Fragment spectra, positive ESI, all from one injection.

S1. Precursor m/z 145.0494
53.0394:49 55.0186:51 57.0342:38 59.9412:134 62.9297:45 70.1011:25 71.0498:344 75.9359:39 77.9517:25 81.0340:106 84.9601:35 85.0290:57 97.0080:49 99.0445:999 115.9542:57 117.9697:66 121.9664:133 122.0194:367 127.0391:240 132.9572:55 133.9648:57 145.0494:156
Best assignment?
The ion is C6H9O4+. RT = 103 s.
Peak assignments: 145.0494 = C6H9O4+ (precursor); 127.0391 = C6H7O3+ loss of H2O; 99.0445 = C5H7O2+ loss of CH2O2; 85.0290 = C4H5O2+ loss of C2H4O2; 81.0340 = C5H5O+ loss of CH2O2 + H2O; 71.0498 = C4H7O+ loss of C2H2O3; 55.0186 = C3H3O+ loss of C3H6O3; 53.0394 = C4H5+ loss of C2H4O4

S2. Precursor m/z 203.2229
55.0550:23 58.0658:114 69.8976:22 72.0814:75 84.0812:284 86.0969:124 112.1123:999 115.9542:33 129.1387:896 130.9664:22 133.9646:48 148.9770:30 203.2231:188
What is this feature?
Level 2: Spermine | C10H26N4 | [M+H]+ | NCCCNCCCCNCCCN. Compound class: Organonitrogen compounds. RT = 118 s.
Peak assignments: 203.2231 = C10H27N4+ (precursor); 129.1387 = C7H17N2+ from *CCCCNCCCN; 84.0812 = C5H10N+; 72.0814 = C4H10N+; 58.0658 = C3H8N+

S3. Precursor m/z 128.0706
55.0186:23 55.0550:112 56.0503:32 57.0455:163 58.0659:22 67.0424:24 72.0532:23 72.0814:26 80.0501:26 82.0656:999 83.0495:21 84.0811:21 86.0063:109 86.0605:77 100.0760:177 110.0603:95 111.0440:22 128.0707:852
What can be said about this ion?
The ion is C6H10NO2+. RT = 86 s.
Peak assignments: 128.0707 = C6H10NO2+ (precursor); 110.0603 = C6H8NO+ loss of H2O; 100.0760 = C5H10NO+ loss of CO; 86.0605 = C4H8NO+ loss of C2H2O; 82.0656 = C5H8N+ loss of CH2O2; 55.0550 = C4H7+ loss of C2H3NO2

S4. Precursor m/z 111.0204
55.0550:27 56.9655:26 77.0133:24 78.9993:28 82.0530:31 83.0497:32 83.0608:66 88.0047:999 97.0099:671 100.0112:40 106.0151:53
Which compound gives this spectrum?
Unassigned. RT = 110 s

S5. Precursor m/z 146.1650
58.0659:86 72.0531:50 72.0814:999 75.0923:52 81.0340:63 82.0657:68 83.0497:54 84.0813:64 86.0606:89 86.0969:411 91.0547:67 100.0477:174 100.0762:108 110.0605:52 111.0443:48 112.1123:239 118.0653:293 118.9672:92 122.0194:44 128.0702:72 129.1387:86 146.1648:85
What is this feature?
spermidine, NCCCCNCCCN; C7H19N3, [M+H]+. No standard was run. Class: Organonitrogen compounds. RT = 100 s.
Candidates for C7H19N3 [M+H]+, with the chance of each: 0.91 spermidine, NCCCCNCCCN; 0.09 other
Peak assignments: 146.1648 = C7H20N3+ (precursor); 129.1387 = C7H17N2+ loss of NH3; 86.0969 = C5H12N+ loss of C2H8N2; 75.0923 = C3H11N2+ loss of C4H9N; 72.0814 = C4H10N+ from *CCCCN; 58.0659 = C3H8N+ loss of C4H12N2

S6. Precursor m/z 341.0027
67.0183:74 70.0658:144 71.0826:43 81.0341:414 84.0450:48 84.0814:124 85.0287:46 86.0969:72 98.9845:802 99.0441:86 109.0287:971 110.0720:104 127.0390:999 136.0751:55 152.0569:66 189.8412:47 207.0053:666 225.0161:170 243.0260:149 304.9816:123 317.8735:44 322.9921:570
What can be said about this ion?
[M+H]+, C6H14O12P2, O=P(O)(O)OCC1OC(O)(COP(=O)(O)O)C(O)C1O, Fosfructose [level 2] Regioisomers cannot be ruled out by MS2. RT = 77 s.
Peak assignments: 322.9921 = C6H13O11P2+ loss of H2O; 304.9816 = C6H11O10P2+ loss of 2 H2O; 127.0390 = C6H7O3+; 109.0287 = C6H5O2+; 99.0441 = C5H7O2+; 98.9845 = H4O4P+; 85.0287 = C4H5O2+; 81.0341 = C5H5O+; 67.0183 = C4H3O+

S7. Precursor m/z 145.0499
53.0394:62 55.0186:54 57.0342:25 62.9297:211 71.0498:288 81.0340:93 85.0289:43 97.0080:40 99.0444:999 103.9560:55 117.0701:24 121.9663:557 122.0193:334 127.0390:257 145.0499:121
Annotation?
The ion is C6H9O4+. RT = 134 s.
Peak assignments: 145.0499 = C6H9O4+ (precursor); 127.0390 = C6H7O3+ loss of H2O; 99.0444 = C5H7O2+ loss of CH2O2; 85.0289 = C4H5O2+ loss of C2H4O2; 81.0340 = C5H5O+ loss of CH2O2 + H2O; 71.0498 = C4H7O+ loss of C2H2O3; 55.0186 = C3H3O+ loss of C3H6O3; 53.0394 = C4H5+ loss of C2H4O4

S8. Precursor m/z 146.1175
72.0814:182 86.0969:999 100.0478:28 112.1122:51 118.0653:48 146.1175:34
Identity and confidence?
The ion is C7H16NO2+. Class: Carboxylic acids and derivatives. RT = 76 s.
Peak assignments: 146.1175 = C7H16NO2+ (precursor); 86.0969 = C5H12N+ loss of C2H4O2; 72.0814 = C4H10N+ loss of C3H6O2

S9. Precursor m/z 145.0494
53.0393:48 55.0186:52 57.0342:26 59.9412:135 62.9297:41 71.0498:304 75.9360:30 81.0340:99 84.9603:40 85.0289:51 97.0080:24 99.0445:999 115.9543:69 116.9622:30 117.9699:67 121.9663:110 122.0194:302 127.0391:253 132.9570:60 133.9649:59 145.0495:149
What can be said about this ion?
The ion is C6H9O4+. RT = 113 s.
Peak assignments: 145.0495 = C6H9O4+ (precursor); 127.0391 = C6H7O3+ loss of H2O; 99.0445 = C5H7O2+ loss of CH2O2; 85.0289 = C4H5O2+ loss of C2H4O2; 81.0340 = C5H5O+ loss of CH2O2 + H2O; 71.0498 = C4H7O+ loss of C2H2O3; 55.0186 = C3H3O+ loss of C3H6O3; 53.0393 = C4H5+ loss of C2H4O4

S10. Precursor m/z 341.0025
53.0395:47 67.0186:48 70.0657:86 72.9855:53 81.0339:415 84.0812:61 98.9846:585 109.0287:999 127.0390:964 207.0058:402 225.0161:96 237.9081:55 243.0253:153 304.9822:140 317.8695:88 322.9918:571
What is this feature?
Likely formula C6H14O12P2 ([M+H]+, ion C6H15O12P2+). Class: Organooxygen compounds. RT = 104 s.
Candidates for C6H14O12P2 [M+H]+, with the chance of each: 0.16 1,6-di-O-phosphono-fructose, O=C(COP(=O)(O)O)C(O)C(O)C(O)COP(=O)(O)O; 0.14 Fosfructose, O=P(O)(O)OCC1OC(O)(COP(=O)(O)O)C(O)C1O; 0.09 1D-Myo-inositol 1,3-bisphosphate, O=P(O)(O)OC1C(O)C(O)C(O)C(OP(=O)(O)O)C1O; 0.07 Glucose-1,6-diphosphate, O=P(O)(O)OCC1OC(OP(=O)(O)O)C(O)C(O)C1O; 0.04 O=P(O)(O)OCC1OC(O)C(OP(=O)(O)O)C(O)C1O (in silico); 0.50 other
Peak assignments: 322.9918 = C6H13O11P2+ loss of H2O; 304.9822 = C6H11O10P2+ loss of 2 H2O; 127.0390 = C6H7O3+; 109.0287 = C6H5O2+; 98.9846 = H4O4P+; 81.0339 = C5H5O+; 67.0186 = C4H3O+; 53.0395 = C4H5+

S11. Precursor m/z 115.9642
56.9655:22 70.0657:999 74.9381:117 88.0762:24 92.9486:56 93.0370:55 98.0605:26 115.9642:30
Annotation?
Unknown. RT = 112 s

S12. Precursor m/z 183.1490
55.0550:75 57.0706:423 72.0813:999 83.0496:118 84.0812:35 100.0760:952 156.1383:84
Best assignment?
The ion is C10H19N2O+. RT = 150 s.
Peak assignments: 156.1383 = C9H18NO+ loss of HCN; 100.0760 = C5H10NO+ loss of C5H9N; 83.0496 = C5H7O+; 72.0813 = C4H10N+; 57.0706 = C4H9+; 55.0550 = C4H7+

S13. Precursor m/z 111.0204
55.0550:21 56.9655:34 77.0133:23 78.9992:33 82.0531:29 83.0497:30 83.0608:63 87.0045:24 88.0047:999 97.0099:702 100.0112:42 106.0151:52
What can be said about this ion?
Unassigned. RT = 76 s

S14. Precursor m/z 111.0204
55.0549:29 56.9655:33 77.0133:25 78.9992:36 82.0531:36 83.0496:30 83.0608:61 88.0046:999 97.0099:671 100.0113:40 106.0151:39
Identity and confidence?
No confident match or formula. RT = 99 s

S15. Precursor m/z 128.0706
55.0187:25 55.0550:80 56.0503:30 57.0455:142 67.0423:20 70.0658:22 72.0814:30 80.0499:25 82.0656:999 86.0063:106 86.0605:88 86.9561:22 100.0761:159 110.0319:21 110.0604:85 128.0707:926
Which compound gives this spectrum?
The ion is C6H10NO2+. RT = 97 s.
Peak assignments: 128.0707 = C6H10NO2+ (precursor); 110.0604 = C6H8NO+ loss of H2O; 100.0761 = C5H10NO+ loss of CO; 86.0605 = C4H8NO+ loss of C2H2O; 82.0656 = C5H8N+ loss of CH2O2; 55.0550 = C4H7+ loss of C2H3NO2

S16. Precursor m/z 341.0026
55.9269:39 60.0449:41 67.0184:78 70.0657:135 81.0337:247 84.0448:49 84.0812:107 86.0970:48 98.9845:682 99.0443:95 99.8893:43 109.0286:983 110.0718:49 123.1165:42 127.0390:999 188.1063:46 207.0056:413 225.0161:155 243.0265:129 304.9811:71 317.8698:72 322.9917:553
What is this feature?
[M+H]+ of Fosfructose (C6H14O12P2); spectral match. O=P(O)(O)OCC1OC(O)(COP(=O)(O)O)C(O)C1O Isomers are not excluded. Class: Organooxygen compounds. RT = 88 s.
Peak assignments: 127.0390 = C6H7O3+; 109.0286 = C6H5O2+; 99.0443 = C5H7O2+; 98.9845 = H4O4P+; 81.0337 = C5H5O+; 67.0184 = C4H3O+

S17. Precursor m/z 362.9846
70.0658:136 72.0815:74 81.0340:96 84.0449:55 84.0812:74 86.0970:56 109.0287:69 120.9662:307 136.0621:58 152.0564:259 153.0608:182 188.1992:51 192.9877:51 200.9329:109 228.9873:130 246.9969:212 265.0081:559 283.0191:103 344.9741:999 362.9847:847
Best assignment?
C6H14O12P2, seen as [M+Na]+. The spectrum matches Fructose 1,6-biphosphate, O=C(C(O)COP(=O)(O)O)C(O)C(O)COP(=O)(O)O (MSI level 2). Alternative with the same formula: Fosfructose (O=P(O)(O)OCC1OC(O)(COP(=O)(O)O)C(O)C1O). RT = 78 s.
Peak assignments: 362.9847 = C6H14NaO12P2+ (precursor); 344.9741 = C6H12NaO11P2+ loss of H2O; 283.0191 = C6H13NaO9P+ loss of HPO3; 265.0081 = C6H11NaO8P+ loss of H3PO4; 228.9873 = CH11O9P2+; 200.9329 = H4NaO7P2+; 192.9877 = C3H7NaO6P+; 109.0287 = C6H5O2+

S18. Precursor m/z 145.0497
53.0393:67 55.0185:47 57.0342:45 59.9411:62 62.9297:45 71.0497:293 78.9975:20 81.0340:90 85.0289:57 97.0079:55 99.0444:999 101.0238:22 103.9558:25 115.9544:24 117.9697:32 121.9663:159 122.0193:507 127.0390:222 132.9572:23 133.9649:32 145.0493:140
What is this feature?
The ion is C6H9O4+. RT = 124 s.
Peak assignments: 145.0493 = C6H9O4+ (precursor); 127.0390 = C6H7O3+ loss of H2O; 99.0444 = C5H7O2+ loss of CH2O2; 85.0289 = C4H5O2+ loss of C2H4O2; 81.0340 = C5H5O+ loss of CH2O2 + H2O; 71.0497 = C4H7O+ loss of C2H2O3; 57.0342 = C3H5O+ loss of C3H4O3; 55.0185 = C3H3O+ loss of C3H6O3; 53.0393 = C4H5+ loss of C2H4O4

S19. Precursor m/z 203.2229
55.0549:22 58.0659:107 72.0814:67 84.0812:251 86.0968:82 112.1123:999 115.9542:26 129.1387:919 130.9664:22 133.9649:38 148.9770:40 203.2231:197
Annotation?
Neutral formula C10H26N4 ([M+H]+); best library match Spermine, SMILES NCCCNCCCCNCCCN. Compound class: Organonitrogen compounds. RT = 86 s.
Peak assignments: 203.2231 = C10H27N4+ (precursor); 129.1387 = C7H17N2+ from *CCCCNCCCN; 84.0812 = C5H10N+; 72.0814 = C4H10N+; 58.0659 = C3H8N+

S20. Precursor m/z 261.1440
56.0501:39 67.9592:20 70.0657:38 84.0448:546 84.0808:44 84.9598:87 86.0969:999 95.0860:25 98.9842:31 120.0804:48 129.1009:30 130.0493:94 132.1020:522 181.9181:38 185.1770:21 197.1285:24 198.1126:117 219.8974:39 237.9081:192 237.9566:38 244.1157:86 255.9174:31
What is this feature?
Formula C11H20N2O5, ion [M+H]+. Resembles gamma-Glutamylleucine (CC(C)CC(N=C(O)CCC(N)C(=O)O)C(=O)O) but not peak for peak; possibly an isomer. RT = 95 s.
Peak assignments: 198.1126 = C10H16NO3+ loss of CH5NO2; 132.1020 = C6H14NO2+; 130.0493 = C5H8NO3+; 86.0969 = C5H12N+; 84.0448 = C4H6NO+; 56.0501 = C3H6N+

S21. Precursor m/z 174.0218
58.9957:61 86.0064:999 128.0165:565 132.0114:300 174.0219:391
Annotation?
The ion is C6H8NO3S+. Possibly formed in the source. RT = 78 s.
Peak assignments: 174.0219 = C6H8NO3S+ (precursor); 132.0114 = C4H6NO2S+ loss of C2H2O; 128.0165 = C5H6NOS+ loss of CH2O2; 86.0064 = C3H4NS+ loss of C3H4O3; 58.9957 = C2H3S+

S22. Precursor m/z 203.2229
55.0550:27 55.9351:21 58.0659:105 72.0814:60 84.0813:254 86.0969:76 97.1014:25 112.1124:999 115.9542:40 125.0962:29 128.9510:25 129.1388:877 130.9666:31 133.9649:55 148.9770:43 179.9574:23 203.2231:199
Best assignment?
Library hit: Spermine; C10H26N4; [M+H]+; NCCCNCCCCNCCCN. RT = 107 s.
Peak assignments: 203.2231 = C10H27N4+ (precursor); 129.1388 = C7H17N2+ from *CCCCNCCCN; 84.0813 = C5H10N+; 72.0814 = C4H10N+; 58.0659 = C3H8N+

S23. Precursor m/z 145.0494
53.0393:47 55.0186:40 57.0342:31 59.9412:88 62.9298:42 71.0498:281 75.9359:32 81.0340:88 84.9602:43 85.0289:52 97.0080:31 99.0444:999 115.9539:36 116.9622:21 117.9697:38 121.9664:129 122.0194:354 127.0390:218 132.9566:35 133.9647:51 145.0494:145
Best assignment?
The ion is C6H9O4+. RT = 82 s.
Peak assignments: 145.0494 = C6H9O4+ (precursor); 127.0390 = C6H7O3+ loss of H2O; 99.0444 = C5H7O2+ loss of CH2O2; 85.0289 = C4H5O2+ loss of C2H4O2; 81.0340 = C5H5O+ loss of CH2O2 + H2O; 71.0498 = C4H7O+ loss of C2H2O3; 55.0186 = C3H3O+ loss of C3H6O3; 53.0393 = C4H5+ loss of C2H4O4

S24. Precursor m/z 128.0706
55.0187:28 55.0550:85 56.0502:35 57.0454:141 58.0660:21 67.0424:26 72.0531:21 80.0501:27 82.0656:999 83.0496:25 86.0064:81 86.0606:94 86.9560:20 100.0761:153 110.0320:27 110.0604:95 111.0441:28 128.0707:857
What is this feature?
The ion is C6H10NO2+. RT = 109 s.
Peak assignments: 128.0707 = C6H10NO2+ (precursor); 110.0604 = C6H8NO+ loss of H2O; 100.0761 = C5H10NO+ loss of CO; 86.0606 = C4H8NO+ loss of C2H2O; 82.0656 = C5H8N+ loss of CH2O2; 55.0550 = C4H7+ loss of C2H3NO2

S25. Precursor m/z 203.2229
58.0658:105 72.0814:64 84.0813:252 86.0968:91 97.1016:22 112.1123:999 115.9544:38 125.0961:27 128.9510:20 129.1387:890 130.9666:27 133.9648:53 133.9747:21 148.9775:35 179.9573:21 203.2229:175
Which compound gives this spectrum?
Neutral formula C10H26N4 ([M+H]+); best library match Spermine, SMILES NCCCNCCCCNCCCN. Class: Organic nitrogen compounds / Organonitrogen compounds. RT = 96 s.
Peak assignments: 203.2229 = C10H27N4+ (precursor); 129.1387 = C7H17N2+ from *CCCCNCCCN; 84.0813 = C5H10N+; 72.0814 = C4H10N+; 58.0658 = C3H8N+

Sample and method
Source: Golden Syrian hamster
MS platform: Q Exactive Plus
Preparation in this study: Tissue homogenized in water, then 50% methanol; pellet extracted with dichloromethane:methanol 3:1; extracts combined. Thermo Vanquish UHPLC, Kinetex C8 column, Q Exactive Plus, positive mode MS/MS.
Treatment: no antibiotics
Method: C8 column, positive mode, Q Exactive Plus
Health: infected with Leishmania donovani
Material: spleen
Data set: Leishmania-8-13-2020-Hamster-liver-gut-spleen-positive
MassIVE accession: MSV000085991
